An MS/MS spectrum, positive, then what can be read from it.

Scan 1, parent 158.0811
56.050 : 18 [C3H6N+], 58.065 : 25 [C3H8N+], 63.981 : 2, 68.050 : 10 [C4H6N+], 69.070 : 4
70.065 : 13 [C4H8N+], 82.065 : 11 [C5H8N+], 84.081 : 6 [C5H10N+], 86.060 : 9 [C4H8NO+], 88.076 : 22 [C4H10NO+]
95.049 : 3, 96.044 : 4 [C5H6NO+], 97.008 : 6, 98.060 : 2, 100.076 : 77 [C5H10NO+]
106.992 : 7, 111.968 : 7, 112.076 : 100 [C6H10NO+], 112.112 : 9, 114.055 : 7 [C5H8NO2+]
116.071 : 3, 122.060 : 8 [C7H8NO+], 125.002 : 28, 128.071 : 47 [C6H10NO2+], 129.978 : 3
130.086 : 69 [C6H12NO2+], 140.071 : 46 [C7H10NO2+], 140.107 : 7, 158.081 : 24 [C7H12NO3+ (precursor)]
-> Ion formula C7H12NO3+; adduct and structure open. Eluted at 4.4 min.

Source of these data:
Organism: Homo sapiens
This injection: material: stool; extract: lyophilized; method: LC-MS/MS positive, data-dependent MS2 setting IE1; treatment: vegan diet
Study: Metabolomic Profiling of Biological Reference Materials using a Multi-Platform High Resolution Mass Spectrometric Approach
